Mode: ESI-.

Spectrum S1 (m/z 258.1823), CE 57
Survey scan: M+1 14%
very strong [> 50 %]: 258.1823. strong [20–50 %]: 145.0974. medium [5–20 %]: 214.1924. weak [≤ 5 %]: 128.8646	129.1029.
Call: Likely formula C12H25N3O3 ([M-H]-, ion C12H24N3O3-). Likely class: Carboxylic acids and derivatives. (p = 0.99). Observed at 2.9 min.
Candidates for C12H25N3O3 [M-H]-, with the chance of each: isoleucyl-lysine, CCC(C)C(N)C(=O)NC(CCCCN)C(=O)O, p=19% | leucyllysine, CC(C)CC(N)C(=O)NC(CCCCN)C(=O)O, p=12% | 2-amino-6-(6-aminohexanoylamino)hexanoic acid, NCCCCCC(=O)NCCCCC(N)C(=O)O, p=4% | none of these, p=65%
Peak assignments: 258.1823: C12H24N3O3- (precursor) | 214.1924: C11H24N3O- (loss of CO2) | 145.0974: C6H13N2O2- (loss of C6H11NO) | 129.1029: C6H13N2O- (loss of C6H11NO2)

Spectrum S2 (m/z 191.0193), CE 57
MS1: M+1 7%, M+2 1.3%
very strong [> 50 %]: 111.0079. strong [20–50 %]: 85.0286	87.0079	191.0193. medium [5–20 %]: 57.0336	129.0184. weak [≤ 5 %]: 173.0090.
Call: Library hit: Citric acid; C6H8O7; [M-H]-; O=C(O)CC(O)(CC(=O)O)C(=O)O. Belongs to Organic acids and derivatives > Carboxylic acids and derivatives. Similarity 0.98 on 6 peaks. Observed at 2.9 min.
Peak assignments: 191.0193: C6H7O7- (precursor) | 173.0090: C6H5O6- (loss of H2O) | 129.0184: C5H5O4- (loss of CH2O3) | 111.0079: C5H3O3- (loss of CH4O4) | 87.0079: C3H3O3- (loss of C3H4O4) | 85.0286: C4H5O2- (loss of C2H2O5) | 57.0336: C3H5O- (loss of C3H2O6)

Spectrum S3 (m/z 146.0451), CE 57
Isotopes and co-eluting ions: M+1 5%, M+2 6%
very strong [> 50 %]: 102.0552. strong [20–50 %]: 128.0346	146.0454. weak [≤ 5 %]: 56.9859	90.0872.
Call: The ion is C5H8NO4-. Likely class: Carboxylic acids and derivatives. May be an in-source fragment. (p = 1.00). Observed at 2.9 min.
Peak assignments: 146.0454: C5H8NO4- (precursor) | 128.0346: C5H6NO3- (loss of H2O) | 102.0552: C4H8NO2- (loss of CO2)

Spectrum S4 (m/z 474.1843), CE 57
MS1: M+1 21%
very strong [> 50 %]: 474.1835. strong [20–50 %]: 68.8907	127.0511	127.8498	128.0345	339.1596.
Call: No annotation. Observed at 2.9 min.

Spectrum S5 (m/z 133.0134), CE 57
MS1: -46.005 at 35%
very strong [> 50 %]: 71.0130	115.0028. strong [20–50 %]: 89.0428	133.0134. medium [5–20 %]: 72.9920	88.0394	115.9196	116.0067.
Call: The ion is C4H5O5-. (p = 1.00). Observed at 2.9 min.
Peak assignments: 133.0134: C4H5O5- (precursor) | 115.0028: C4H3O4- (loss of H2O) | 72.9920: C2HO3- (loss of C2H4O2) | 71.0130: C3H3O2- (loss of CH2O3)

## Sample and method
Instrument: Thermo Q Exactive HF hybrid Orbitrap
Study design: Brain Heart Infusion bacterial growth medium was spiked with individual drugs to test whether drugs remain intact. These medium-only samples were compared with drug-treated stool-derived communities from another study. Each drug was run in positive and negative HILIC mode.
Run type: pooled QC
Sample: factor: Pool; sample source: bacterial growth media; material: Media; chromatography: HILIC; ACQUITY UPLC BEH Amide (150 x 2.1mm,1.7um)
Title: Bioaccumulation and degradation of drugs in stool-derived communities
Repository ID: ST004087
